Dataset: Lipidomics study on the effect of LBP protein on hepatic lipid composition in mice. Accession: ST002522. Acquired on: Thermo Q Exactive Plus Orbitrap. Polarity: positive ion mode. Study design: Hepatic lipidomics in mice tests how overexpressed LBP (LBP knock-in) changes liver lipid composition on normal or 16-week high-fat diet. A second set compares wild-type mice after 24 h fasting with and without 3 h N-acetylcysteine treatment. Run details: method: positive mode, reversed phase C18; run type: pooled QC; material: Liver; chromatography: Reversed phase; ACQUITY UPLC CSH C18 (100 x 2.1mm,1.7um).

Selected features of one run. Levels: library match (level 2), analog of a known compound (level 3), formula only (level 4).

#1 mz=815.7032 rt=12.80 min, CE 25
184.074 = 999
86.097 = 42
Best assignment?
Lipid SM 42:1;O2 (C47H95N2O6P, [M+H]+); chains and positions are not fixed. Estimated probability 0.92.

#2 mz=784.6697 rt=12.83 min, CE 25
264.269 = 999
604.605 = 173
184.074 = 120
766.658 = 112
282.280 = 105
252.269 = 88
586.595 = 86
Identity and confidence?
Head-group and chain ions give hexosylceramide: HexCer 18:1;O2/22:0, C46H89NO8, [M+H]+.

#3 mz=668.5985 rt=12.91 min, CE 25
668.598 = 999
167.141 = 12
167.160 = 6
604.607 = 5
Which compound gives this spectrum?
Lipid Cer 42:3;O2 (C42H79NO3, [M+Na]+); chains and positions are not fixed. Another ion of the same compound would help confirm this. Estimated probability 0.92.

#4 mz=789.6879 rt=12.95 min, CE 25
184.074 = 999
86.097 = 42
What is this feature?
Likely formula C45H93N2O6P ([M+H]+, ion C45H94N2O6P+). Estimated probability 0.97.

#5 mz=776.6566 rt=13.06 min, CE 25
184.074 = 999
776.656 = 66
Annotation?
Likely formula C44H90NO7P ([M+H]+, ion C44H91NO7P+). Class: Glycerophospholipids. Estimated probability 0.99.

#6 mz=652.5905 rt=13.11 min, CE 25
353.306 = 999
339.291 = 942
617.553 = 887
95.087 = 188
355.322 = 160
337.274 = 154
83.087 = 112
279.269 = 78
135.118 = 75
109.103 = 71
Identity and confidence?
[M+NH4]+ of DG 18:1_19:1, C40H74O5 (rule-based lipid annotation).

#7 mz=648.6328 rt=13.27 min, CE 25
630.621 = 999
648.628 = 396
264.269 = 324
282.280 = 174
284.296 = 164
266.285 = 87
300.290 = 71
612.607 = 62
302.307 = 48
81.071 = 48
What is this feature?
ceramide; Cer 18:1;O2/24:1; C42H81NO3; [M+H]+.

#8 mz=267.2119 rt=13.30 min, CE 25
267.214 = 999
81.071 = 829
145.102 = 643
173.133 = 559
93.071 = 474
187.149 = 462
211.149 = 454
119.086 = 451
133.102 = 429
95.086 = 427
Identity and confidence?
Composition C20H27+; not identified further. Estimated probability 1.00.

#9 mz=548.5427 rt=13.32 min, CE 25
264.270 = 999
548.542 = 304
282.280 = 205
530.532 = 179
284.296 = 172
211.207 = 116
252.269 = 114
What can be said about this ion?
Cer 18:1;O2/18:0, C36H71NO3, [M+H-H2O]+; ceramide by its class-specific fragments.

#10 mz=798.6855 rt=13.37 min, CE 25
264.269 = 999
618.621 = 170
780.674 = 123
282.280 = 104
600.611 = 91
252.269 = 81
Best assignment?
hexosylceramide; HexCer 18:1;O2/23:0; C47H91NO8; [M+H]+.

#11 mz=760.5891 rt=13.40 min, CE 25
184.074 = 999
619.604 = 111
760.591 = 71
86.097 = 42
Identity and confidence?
phosphatidylcholine; PC 34:1; C42H82NO8P; [M+H]+.

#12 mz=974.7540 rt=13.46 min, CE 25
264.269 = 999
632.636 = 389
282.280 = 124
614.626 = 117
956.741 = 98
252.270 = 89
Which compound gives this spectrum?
Lipid Hex2Cer 18:1;O2/24:0 (C54H103NO13, [M+H]+), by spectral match.

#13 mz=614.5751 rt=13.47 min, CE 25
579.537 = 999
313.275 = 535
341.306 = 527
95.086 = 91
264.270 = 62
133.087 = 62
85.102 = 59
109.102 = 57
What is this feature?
Level 3: DG 16:0_18:0 | C37H72O5 | [M+NH4]+.

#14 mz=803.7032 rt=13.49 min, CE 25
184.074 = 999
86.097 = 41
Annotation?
Likely formula C46H95N2O6P ([M+H]+, ion C46H96N2O6P+). Estimated probability 0.98.

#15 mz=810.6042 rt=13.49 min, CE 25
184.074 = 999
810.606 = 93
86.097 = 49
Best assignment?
Fragments are those of a phosphatidylcholine. Mass fits PC 38:4, C46H84NO8P, as [M+H]+.

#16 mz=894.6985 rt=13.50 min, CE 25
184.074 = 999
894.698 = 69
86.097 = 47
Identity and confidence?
Likely formula C52H96NO8P ([M+H]+, ion C52H97NO8P+). Class: Glycerophospholipids. Estimated probability 0.99.

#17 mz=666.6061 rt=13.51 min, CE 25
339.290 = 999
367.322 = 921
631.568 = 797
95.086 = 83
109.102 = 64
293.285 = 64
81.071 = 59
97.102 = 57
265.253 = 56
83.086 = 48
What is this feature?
Fragments are those of a diacylglycerol. Mass fits DG 18:1_20:1, C41H76O5, as [M+NH4]+.

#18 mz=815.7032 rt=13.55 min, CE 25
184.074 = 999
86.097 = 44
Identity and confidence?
Lipid SM 42:1;O2 (C47H95N2O6P, [M+H]+); chains and positions are not fixed. Estimated probability 0.92.

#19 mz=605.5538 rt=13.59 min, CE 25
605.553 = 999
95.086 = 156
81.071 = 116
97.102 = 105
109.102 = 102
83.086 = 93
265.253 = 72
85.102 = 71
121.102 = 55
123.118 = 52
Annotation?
Composition C39H73O4+; not identified further. Estimated probability 1.00.

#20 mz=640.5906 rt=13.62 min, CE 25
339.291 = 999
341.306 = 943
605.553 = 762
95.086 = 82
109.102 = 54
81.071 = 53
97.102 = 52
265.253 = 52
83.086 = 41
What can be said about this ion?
Lipid: DG 18:0_18:1 (C39H74O5, [M+NH4]+). Chain lengths come from the fragments; sn-positions and double-bond positions are open.

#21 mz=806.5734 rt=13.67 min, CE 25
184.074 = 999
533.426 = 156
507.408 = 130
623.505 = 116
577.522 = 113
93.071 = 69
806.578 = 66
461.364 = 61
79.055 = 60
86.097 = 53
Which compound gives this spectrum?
Lipid: PC 38:6 (C46H80NO8P, [M+H]+).

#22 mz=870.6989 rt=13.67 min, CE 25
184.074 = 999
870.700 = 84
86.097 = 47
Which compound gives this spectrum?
Likely formula C50H96NO8P ([M+H]+, ion C50H97NO8P+). Estimated probability 0.98.

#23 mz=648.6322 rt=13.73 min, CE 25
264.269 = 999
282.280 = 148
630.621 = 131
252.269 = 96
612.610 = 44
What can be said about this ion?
Head-group and chain ions give ceramide: Cer 18:1;O2/24:1, C42H81NO3, [M+H]+.

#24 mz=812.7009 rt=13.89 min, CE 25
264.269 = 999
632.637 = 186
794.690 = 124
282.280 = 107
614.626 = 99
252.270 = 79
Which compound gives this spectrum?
Fragments are those of a hexosylceramide. Mass fits HexCer 18:1;O2/24:0, C48H93NO8, as [M+H]+.

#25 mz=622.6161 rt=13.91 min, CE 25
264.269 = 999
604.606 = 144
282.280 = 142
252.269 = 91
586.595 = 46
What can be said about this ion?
[M+H]+ of Cer 18:1;O2/22:0, C40H79NO3 (rule-based lipid annotation).

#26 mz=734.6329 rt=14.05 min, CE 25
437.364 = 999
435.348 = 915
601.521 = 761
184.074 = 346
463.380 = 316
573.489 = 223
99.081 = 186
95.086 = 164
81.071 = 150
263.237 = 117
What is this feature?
triacylglycerol; TG 42:3; C45H80O6; [M+NH4]+.

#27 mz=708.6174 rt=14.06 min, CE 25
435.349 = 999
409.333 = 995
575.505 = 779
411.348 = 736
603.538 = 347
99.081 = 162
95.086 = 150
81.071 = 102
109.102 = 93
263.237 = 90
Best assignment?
Level 3: TG 40:2 | C43H78O6 | [M+NH4]+. Only the total of carbons and double bonds is known.

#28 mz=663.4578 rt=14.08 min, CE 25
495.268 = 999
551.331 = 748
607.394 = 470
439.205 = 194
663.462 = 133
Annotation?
Putatively Tris(2,4-di-tert-butylphenyl)phosphate (C42H63O4P, [M+H]+): CC(C)(C)c1ccc(OP(=O)(Oc2ccc(C(C)(C)C)cc2C(C)(C)C)Oc2ccc(C(C)(C)C)cc2C(C)(C)C)c(C(C)(C)C)c1

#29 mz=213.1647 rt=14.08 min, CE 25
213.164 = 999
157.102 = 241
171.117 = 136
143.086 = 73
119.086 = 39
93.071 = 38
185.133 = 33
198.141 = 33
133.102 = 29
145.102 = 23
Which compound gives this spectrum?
Composition C16H21+; not identified further. Estimated probability 1.00.

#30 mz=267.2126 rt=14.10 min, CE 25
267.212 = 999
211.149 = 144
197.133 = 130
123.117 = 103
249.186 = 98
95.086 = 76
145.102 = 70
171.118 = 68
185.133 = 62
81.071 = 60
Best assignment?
Composition C20H27+; not identified further. Estimated probability 1.00.
